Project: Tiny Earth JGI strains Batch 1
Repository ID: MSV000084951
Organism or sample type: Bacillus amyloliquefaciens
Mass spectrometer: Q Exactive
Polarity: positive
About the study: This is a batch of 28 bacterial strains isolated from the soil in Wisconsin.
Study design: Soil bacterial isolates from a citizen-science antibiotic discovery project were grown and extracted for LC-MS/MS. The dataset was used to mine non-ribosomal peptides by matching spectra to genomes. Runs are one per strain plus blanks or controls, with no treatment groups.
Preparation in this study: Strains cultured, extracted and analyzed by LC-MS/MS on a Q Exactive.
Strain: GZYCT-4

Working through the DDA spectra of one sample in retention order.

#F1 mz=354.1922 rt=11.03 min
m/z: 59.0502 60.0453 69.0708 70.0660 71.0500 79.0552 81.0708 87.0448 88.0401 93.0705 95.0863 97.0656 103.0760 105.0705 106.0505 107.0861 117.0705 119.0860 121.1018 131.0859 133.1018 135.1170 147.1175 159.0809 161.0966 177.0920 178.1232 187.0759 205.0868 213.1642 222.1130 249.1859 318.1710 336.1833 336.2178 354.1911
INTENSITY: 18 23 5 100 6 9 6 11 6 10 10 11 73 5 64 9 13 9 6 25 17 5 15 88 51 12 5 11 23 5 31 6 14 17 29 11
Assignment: The ion is C18H28NO6+. Estimated probability 0.99.
Annotated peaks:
  354.1911: C18H28NO6+ (precursor)
  318.1710: C18H24NO4+ (loss of 2 H2O)
  249.1859: C16H25O2+
  222.1130: C12H16NO3+
  213.1642: C16H21+
  205.0868: C12H13O3+
  187.0759: C12H11O2+
  178.1232: C11H16NO+
  177.0920: C11H13O2+
  161.0966: C11H13O+
  159.0809: C11H11O+
  147.1175: C11H15+
  135.1170: C10H15+
  133.1018: C10H13+
  131.0859: C10H11+
  121.1018: C9H13+
  119.0860: C9H11+
  117.0705: C9H9+
  107.0861: C8H11+
  106.0505: C3H8NO3+
  105.0705: C8H9+
  103.0760: C5H11O2+
  97.0656: C6H9O+
  95.0863: C7H11+
  93.0705: C7H9+
  88.0401: C3H6NO2+
  87.0448: C4H7O2+
  81.0708: C6H9+
  79.0552: C6H7+
  71.0500: C4H7O+
  70.0660: C4H8N+
  69.0708: C5H9+
  60.0453: C2H6NO+
  59.0502: C3H7O+

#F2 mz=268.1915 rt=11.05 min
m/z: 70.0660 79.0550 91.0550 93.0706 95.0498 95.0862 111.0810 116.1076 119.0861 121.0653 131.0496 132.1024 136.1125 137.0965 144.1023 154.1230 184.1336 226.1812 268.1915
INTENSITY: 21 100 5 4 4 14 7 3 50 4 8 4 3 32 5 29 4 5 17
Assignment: The ion is C15H26NO3+. Estimated probability 1.00.
Annotated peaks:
  268.1915: C15H26NO3+ (precursor)
  226.1812: C13H24NO2+ (loss of C2H2O)
  154.1230: C9H16NO+
  144.1023: C7H14NO2+
  137.0965: C9H13O+
  132.1024: C6H14NO2+
  131.0496: C9H7O+
  119.0861: C9H11+
  111.0810: C7H11O+
  95.0862: C7H11+
  91.0550: C7H7+
  79.0550: C6H7+
  70.0660: C4H8N+

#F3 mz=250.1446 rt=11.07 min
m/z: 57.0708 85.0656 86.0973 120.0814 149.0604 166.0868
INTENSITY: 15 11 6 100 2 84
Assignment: The ion is C14H20NO3+. Class: Carboxylic acids and derivatives. Estimated probability 1.00.
Annotated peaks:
  166.0868: C9H12NO2+ (loss of C5H8O)
  120.0814: C8H10N+
  86.0973: C5H12N+
  85.0656: C5H9O+
  57.0708: C4H9+

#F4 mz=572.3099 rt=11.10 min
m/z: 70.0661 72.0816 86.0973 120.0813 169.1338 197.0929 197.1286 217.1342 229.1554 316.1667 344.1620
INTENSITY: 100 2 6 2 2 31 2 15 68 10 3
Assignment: Likely formula C29H41N5O7 ([M+H]+, ion C29H42N5O7+). Estimated probability 0.94.
Annotated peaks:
  316.1667: C17H22N3O3+
  229.1554: C11H21N2O3+
  217.1342: C13H17N2O+
  197.0929: C9H13N2O3+
  86.0973: C5H12N+
  70.0661: C4H8N+

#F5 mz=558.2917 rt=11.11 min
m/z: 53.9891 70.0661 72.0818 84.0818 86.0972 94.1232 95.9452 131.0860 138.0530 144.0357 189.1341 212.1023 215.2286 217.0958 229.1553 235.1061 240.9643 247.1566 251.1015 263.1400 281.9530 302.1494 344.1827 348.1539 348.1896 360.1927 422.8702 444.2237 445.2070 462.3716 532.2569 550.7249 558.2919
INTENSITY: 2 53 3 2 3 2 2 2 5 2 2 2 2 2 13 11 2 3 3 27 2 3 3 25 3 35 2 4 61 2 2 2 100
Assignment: Likely formula C26H41N5O7 ([M+Na]+, ion C26H41N5NaO7+). Estimated probability 0.93.
Annotated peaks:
  558.2919: C26H41N5NaO7+ (precursor)
  445.2070: C20H30N4NaO6+
  444.2237: C20H31N5NaO5+
  360.1927: C19H26N3O4+
  348.1896: C13H26N5O6+
  348.1539: C15H23N3NaO5+
  344.1827: C15H26N3O6+
  302.1494: C14H21N3NaO3+
  263.1400: C14H19N2O3+
  251.1015: C10H16N2NaO4+
  247.1566: C13H19N4O+
  235.1061: C10H16N2NaO3+
  229.1553: C11H21N2O3+
  138.0530: C5H9NNaO2+
  86.0972: C5H12N+
  72.0818: C4H10N+
  70.0661: C4H8N+

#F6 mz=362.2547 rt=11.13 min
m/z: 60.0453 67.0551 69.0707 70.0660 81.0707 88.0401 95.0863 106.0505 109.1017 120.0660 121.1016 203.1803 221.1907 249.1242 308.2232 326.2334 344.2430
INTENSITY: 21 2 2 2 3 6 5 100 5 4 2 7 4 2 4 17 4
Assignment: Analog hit: 3-hydroxyhexadecanoyl serine | CCCCCCCCCCCCCC(O)CC(=O)NC(CO)C(=O)O | [M+H]+ | delta +1.9793 | +O -CH2. Likely C18H35NO6, observed as [M+H]+. The scaffold is a hypothesis.
Annotated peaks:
  326.2334: C18H32NO4+ (loss of 2 H2O)
  221.1907: C15H25O+
  121.1016: C9H13+
  109.1017: C8H13+
  106.0505: C3H8NO3+
  95.0863: C7H11+
  88.0401: C3H6NO2+
  81.0707: C6H9+
  69.0707: C5H9+
  67.0551: C5H7+
  60.0453: C2H6NO+

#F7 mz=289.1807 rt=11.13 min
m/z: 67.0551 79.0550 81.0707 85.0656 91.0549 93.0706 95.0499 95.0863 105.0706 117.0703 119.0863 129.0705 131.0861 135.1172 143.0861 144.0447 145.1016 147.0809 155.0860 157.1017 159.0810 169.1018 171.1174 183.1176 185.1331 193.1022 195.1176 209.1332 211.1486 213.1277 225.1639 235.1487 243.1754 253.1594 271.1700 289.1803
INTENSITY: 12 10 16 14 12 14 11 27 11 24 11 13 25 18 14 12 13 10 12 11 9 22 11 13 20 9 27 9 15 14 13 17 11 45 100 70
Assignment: Likely formula C18H24O3 ([M+H]+, ion C18H25O3+). Estimated probability 0.72.
Annotated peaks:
  289.1803: C18H25O3+ (precursor)
  271.1700: C18H23O2+ (loss of H2O)
  253.1594: C18H21O+ (loss of 2 H2O)
  243.1754: C17H23O+ (loss of CH2O2)
  235.1487: C18H19+ (loss of 3 H2O)
  225.1639: C17H21+ (loss of CH2O2 + H2O)
  213.1277: C15H17O+ (loss of C3H8O2)
  211.1486: C16H19+ (loss of C2H6O3)
  209.1332: C16H17+ (loss of C2H8O3)
  195.1176: C15H15+ (loss of C3H10O3)
  193.1022: C15H13+ (loss of C3H12O3)
  185.1331: C14H17+
  183.1176: C14H15+
  171.1174: C13H15+
  169.1018: C13H13+
  159.0810: C11H11O+
  157.1017: C12H13+
  155.0860: C12H11+
  147.0809: C10H11O+
  145.1016: C11H13+
  143.0861: C11H11+
  135.1172: C10H15+
  131.0861: C10H11+
  129.0705: C10H9+
  119.0863: C9H11+
  117.0703: C9H9+
  105.0706: C8H9+
  95.0863: C7H11+
  95.0499: C6H7O+
  93.0706: C7H9+
  91.0549: C7H7+
  85.0656: C5H9O+
  81.0707: C6H9+
  79.0550: C6H7+
  67.0551: C5H7+
Chance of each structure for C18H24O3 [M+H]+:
  CC12CCC3C4CCC(=O)C=C4C(O)CC3C1CCC2=O 0.19
  CC12CCC3C4CC(O)C(=O)C=C4CCC3C1CCC2=O 0.05
  CC12CCC3C(CCC45CC(=O)CCC34O5)C1CCC2=O 0.04
  Refisolone, CC12CCC3C(CCC4=CC(=O)CCC43O)C1CC1OC12 0.04
  CC12CCC34OC35CCC(=O)C=C5CCC4C1CCC2O 0.04
  none of these 0.64

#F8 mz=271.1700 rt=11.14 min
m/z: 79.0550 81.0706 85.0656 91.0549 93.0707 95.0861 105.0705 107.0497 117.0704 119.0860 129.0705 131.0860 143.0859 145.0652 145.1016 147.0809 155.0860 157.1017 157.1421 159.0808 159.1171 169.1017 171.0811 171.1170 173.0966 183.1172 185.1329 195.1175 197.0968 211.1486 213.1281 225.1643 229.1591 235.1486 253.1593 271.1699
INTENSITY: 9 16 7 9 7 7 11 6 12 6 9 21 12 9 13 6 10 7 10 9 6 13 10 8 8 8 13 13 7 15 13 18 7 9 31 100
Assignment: The ion is C18H23O2+. Estimated probability 1.00.
Annotated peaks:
  271.1699: C18H23O2+ (precursor)
  253.1593: C18H21O+ (loss of H2O)
  235.1486: C18H19+ (loss of 2 H2O)
  229.1591: C16H21O+ (loss of C2H2O)
  225.1643: C17H21+ (loss of CH2O2)
  213.1281: C15H17O+ (loss of C3H6O)
  211.1486: C16H19+ (loss of C2H4O2)
  197.0968: C14H13O+ (loss of C4H10O)
  195.1175: C15H15+ (loss of C3H8O2)
  185.1329: C14H17+ (loss of C4H6O2)
  183.1172: C14H15+ (loss of C4H8O2)
  173.0966: C12H13O+ (loss of C6H10O)
  171.1170: C13H15+
  171.0811: C12H11O+
  169.1017: C13H13+
  159.1171: C12H15+
  159.0808: C11H11O+
  157.1017: C12H13+
  155.0860: C12H11+
  147.0809: C10H11O+
  145.1016: C11H13+
  145.0652: C10H9O+
  143.0859: C11H11+
  131.0860: C10H11+
  129.0705: C10H9+
  119.0860: C9H11+
  117.0704: C9H9+
  107.0497: C7H7O+
  105.0705: C8H9+
  95.0861: C7H11+
  93.0707: C7H9+
  91.0549: C7H7+
  85.0656: C5H9O+
  81.0706: C6H9+
  79.0550: C6H7+

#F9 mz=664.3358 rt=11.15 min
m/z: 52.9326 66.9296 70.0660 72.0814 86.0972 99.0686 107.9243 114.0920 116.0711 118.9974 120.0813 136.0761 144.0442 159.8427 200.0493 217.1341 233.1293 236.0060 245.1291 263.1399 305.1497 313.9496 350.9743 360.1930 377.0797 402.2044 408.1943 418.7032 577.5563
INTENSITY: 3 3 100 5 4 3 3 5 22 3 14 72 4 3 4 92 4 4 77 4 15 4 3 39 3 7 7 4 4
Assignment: Likely formula C35H45N5O8 ([M+H]+, ion C35H46N5O8+). Class: Carboxylic acids and derivatives. Estimated probability 0.99.
Annotated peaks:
  408.1943: C23H26N3O4+
  402.2044: C21H28N3O5+
  360.1930: C19H26N3O4+
  305.1497: C14H19N5O3+•
  263.1399: C14H19N2O3+
  245.1291: C14H17N2O2+
  217.1341: C13H17N2O+
  144.0442: C9H6NO+
  136.0761: C8H10NO+
  120.0813: C8H10N+
  116.0711: C5H10NO2+
  114.0920: C6H12NO+
  72.0814: C4H10N+
  70.0660: C4H8N+
Chance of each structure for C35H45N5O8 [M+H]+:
  CC(=O)NC(C(=O)NC(Cc1ccc(O)cc1)C(=O)N1CCCC1C(=O)NC(Cc1ccccc1)C(=O)N1CCCC1C(=O)O)C(C)C (in silico) 0.13
  none of these 0.87

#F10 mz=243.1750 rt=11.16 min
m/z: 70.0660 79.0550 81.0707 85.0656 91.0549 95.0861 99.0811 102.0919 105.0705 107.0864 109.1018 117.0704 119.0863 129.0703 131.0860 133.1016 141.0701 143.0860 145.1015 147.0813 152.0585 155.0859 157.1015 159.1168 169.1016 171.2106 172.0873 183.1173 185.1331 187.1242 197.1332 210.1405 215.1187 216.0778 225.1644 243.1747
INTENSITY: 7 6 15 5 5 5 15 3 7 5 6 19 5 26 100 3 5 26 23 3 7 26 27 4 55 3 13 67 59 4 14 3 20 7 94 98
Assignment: The ion is C17H23O+. Estimated probability 1.00.
Annotated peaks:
  243.1747: C17H23O+ (precursor)
  225.1644: C17H21+ (loss of H2O)
  197.1332: C15H17+ (loss of C2H6O)
  185.1331: C14H17+ (loss of C3H6O)
  183.1173: C14H15+ (loss of C3H8O)
  169.1016: C13H13+ (loss of C4H10O)
  157.1015: C12H13+ (loss of C5H10O)
  155.0859: C12H11+ (loss of C5H12O)
  145.1015: C11H13+ (loss of C6H10O)
  143.0860: C11H11+
  141.0701: C11H9+
  131.0860: C10H11+
  129.0703: C10H9+
  119.0863: C9H11+
  117.0704: C9H9+
  109.1018: C8H13+
  107.0864: C8H11+
  105.0705: C8H9+
  99.0811: C6H11O+
  95.0861: C7H11+
  91.0549: C7H7+
  85.0656: C5H9O+
  81.0707: C6H9+
  79.0550: C6H7+

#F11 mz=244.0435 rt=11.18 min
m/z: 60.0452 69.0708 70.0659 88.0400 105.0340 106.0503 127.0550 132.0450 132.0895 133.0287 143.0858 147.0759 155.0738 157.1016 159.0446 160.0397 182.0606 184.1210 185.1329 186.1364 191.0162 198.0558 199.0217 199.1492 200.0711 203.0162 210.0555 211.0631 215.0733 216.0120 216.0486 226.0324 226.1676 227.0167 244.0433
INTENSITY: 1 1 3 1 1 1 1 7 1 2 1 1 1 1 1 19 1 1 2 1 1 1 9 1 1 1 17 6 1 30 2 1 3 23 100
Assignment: Likely formula C13H9NO2S ([M+H]+, ion C13H10NO2S+). Estimated probability 0.84.
Annotated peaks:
  244.0433: C13H10NO2S+ (precursor)
  227.0167: C13H7O2S+ (loss of NH3)
  226.0324: C13H8NOS+ (loss of H2O)
  216.0486: C12H10NOS+ (loss of CO)
  216.0120: C11H6NO2S+ (loss of C2H4)
  211.0631: C13H9NO2+•
  210.0555: C13H8NO2+ (loss of H2S)
  199.0217: C12H7OS+ (loss of CH3NO)
  160.0397: C9H6NO2+ (loss of C4H4S)
  133.0287: C8H5O2+
  132.0450: C8H6NO+
Chance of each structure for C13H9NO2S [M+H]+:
  3-ethylbenzo[f][1,2]benzothiazole-4,9-dione, CCc1nsc2c1C(=O)c1ccccc1C2=O 0.18
  N=C1CCSC2=C1C(=O)c1ccccc1C2=O (in silico) 0.05
  none of these 0.77

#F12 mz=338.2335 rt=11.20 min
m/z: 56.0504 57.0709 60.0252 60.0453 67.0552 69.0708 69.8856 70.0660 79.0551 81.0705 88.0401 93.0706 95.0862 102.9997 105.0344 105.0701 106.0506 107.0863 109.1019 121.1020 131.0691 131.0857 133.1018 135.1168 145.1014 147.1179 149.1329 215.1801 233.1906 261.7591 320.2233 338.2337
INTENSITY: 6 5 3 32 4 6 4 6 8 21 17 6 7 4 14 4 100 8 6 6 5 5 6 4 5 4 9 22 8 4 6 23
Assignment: The ion is C19H32NO4+. Estimated probability 1.00.
Annotated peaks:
  338.2337: C19H32NO4+ (precursor)
  320.2233: C19H30NO3+ (loss of H2O)
  233.1906: C16H25O+
  215.1801: C16H23+
  149.1329: C11H17+
  147.1179: C11H15+
  145.1014: C11H13+
  135.1168: C10H15+
  133.1018: C10H13+
  131.0857: C10H11+
  121.1020: C9H13+
  109.1019: C8H13+
  107.0863: C8H11+
  106.0506: C3H8NO3+
  105.0701: C8H9+
  105.0344: C7H5O+
  95.0862: C7H11+
  93.0706: C7H9+
  88.0401: C3H6NO2+
  81.0705: C6H9+
  79.0551: C6H7+
  70.0660: C4H8N+
  69.0708: C5H9+
  67.0552: C5H7+
  60.0453: C2H6NO+
  57.0709: C4H9+
  56.0504: C3H6N+

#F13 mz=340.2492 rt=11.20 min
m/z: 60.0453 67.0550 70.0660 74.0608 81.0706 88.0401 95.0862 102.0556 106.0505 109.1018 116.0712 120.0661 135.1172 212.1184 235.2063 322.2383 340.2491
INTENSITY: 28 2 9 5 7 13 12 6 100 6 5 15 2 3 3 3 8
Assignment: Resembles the [M+H-H2O]+ spectrum of 3-hydroxyhexadecanoyl serine (CCCCCCCCCCCCCC(O)CC(=O)NC(CO)C(=O)O, m/z 342.2639); the precursor differs by -H2. Ion formula C19H34NO4+. Treat the relationship as a lead only.
Annotated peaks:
  340.2491: C19H34NO4+ (precursor)
  322.2383: C19H32NO3+ (loss of H2O)
  235.2063: C16H27O+
  135.1172: C10H15+
  116.0712: C5H10NO2+
  109.1018: C8H13+
  106.0505: C3H8NO3+
  95.0862: C7H11+
  88.0401: C3H6NO2+
  81.0706: C6H9+
  70.0660: C4H8N+
  67.0550: C5H7+
  60.0453: C2H6NO+

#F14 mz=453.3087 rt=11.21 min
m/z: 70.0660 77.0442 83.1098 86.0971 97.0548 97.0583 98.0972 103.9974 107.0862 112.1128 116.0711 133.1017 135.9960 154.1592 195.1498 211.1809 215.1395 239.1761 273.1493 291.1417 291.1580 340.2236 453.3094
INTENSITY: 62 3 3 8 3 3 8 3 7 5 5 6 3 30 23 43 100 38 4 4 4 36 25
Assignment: Likely formula C23H40N4O5 ([M+H]+, ion C23H41N4O5+). Estimated probability 0.93.
Annotated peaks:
  453.3094: C23H41N4O5+ (precursor)
  340.2236: C17H30N3O4+
  239.1761: C13H23N2O2+
  215.1395: C10H19N2O3+
  211.1809: C12H23N2O+
  195.1498: C11H19N2O+
  154.1592: C10H20N+
  133.1017: C10H13+
  116.0711: C5H10NO2+
  112.1128: C7H14N+
  107.0862: C8H11+
  98.0972: C6H12N+
  86.0971: C5H12N+
  70.0660: C4H8N+

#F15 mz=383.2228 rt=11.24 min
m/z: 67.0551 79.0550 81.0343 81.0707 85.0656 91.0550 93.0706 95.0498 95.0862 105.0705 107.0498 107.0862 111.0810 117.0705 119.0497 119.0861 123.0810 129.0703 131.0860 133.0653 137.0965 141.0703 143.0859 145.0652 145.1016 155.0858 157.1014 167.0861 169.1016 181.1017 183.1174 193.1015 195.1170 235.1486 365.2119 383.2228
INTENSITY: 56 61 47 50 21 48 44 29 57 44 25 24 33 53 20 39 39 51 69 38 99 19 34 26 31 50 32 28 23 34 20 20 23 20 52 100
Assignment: The ion is C24H31O4+. Estimated probability 0.99.
Annotated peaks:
  383.2228: C24H31O4+ (precursor)
  365.2119: C24H29O3+ (loss of H2O)
  235.1486: C18H19+
  195.1170: C15H15+
  193.1015: C15H13+
  183.1174: C14H15+
  181.1017: C14H13+
  169.1016: C13H13+
  167.0861: C13H11+
  157.1014: C12H13+
  155.0858: C12H11+
  145.1016: C11H13+
  145.0652: C10H9O+
  143.0859: C11H11+
  141.0703: C11H9+
  137.0965: C9H13O+
  133.0653: C9H9O+
  131.0860: C10H11+
  129.0703: C10H9+
  123.0810: C8H11O+
  119.0861: C9H11+
  119.0497: C8H7O+
  117.0705: C9H9+
  111.0810: C7H11O+
  107.0862: C8H11+
  107.0498: C7H7O+
  105.0705: C8H9+
  95.0862: C7H11+
  95.0498: C6H7O+
  93.0706: C7H9+
  91.0550: C7H7+
  85.0656: C5H9O+
  81.0707: C6H9+
  81.0343: C5H5O+
  79.0550: C6H7+
  67.0551: C5H7+

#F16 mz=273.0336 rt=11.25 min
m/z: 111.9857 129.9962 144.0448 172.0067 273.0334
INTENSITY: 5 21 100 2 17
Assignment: The ion is C13H9N2O3S+. Class: Indoles and derivatives. Estimated probability 1.00.
Annotated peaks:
  273.0334: C13H9N2O3S+ (precursor)
  144.0448: C9H6NO+
  129.9962: C4H4NO2S+
  111.9857: C4H2NOS+

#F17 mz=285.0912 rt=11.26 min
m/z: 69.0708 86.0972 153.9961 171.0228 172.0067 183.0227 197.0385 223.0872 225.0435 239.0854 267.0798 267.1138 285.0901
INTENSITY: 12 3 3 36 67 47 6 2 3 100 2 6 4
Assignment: Likely formula C12H16N2O4S ([M+H]+, ion C12H17N2O4S+). Class: Carboxylic acids and derivatives. Estimated probability 0.93.
Annotated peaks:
  285.0901: C12H17N2O4S+ (precursor)
  239.0854: C11H15N2O2S+ (loss of CH2O2)
  197.0385: C8H9N2O2S+ (loss of C4H8O2)
  183.0227: C7H7N2O2S+
  172.0067: C6H6NO3S+
  171.0228: C6H7N2O2S+
  69.0708: C5H9+

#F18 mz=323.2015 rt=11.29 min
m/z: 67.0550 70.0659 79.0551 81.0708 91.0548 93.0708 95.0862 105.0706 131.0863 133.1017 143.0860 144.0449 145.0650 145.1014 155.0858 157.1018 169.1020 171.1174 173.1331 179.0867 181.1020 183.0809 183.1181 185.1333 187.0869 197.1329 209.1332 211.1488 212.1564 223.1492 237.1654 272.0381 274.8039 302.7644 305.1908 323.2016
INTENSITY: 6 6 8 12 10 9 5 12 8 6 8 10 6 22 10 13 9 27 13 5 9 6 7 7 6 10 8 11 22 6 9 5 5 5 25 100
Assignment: Precursor ion composition C22H27O2+; no structure assigned.
Annotated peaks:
  323.2016: C22H27O2+ (precursor)
  305.1908: C22H25O+ (loss of H2O)
  237.1654: C18H21+ (loss of C4H6O2)
  223.1492: C17H19+
  212.1564: C16H20+•
  211.1488: C16H19+
  209.1332: C16H17+
  197.1329: C15H17+
  185.1333: C14H17+
  183.1181: C14H15+
  183.0809: C13H11O+
  181.1020: C14H13+
  179.0867: C14H11+
  173.1331: C13H17+
  171.1174: C13H15+
  169.1020: C13H13+
  157.1018: C12H13+
  155.0858: C12H11+
  145.1014: C11H13+
  145.0650: C10H9O+
  143.0860: C11H11+
  133.1017: C10H13+
  131.0863: C10H11+
  105.0706: C8H9+
  95.0862: C7H11+
  93.0708: C7H9+
  91.0548: C7H7+
  81.0708: C6H9+
  79.0551: C6H7+
  67.0550: C5H7+
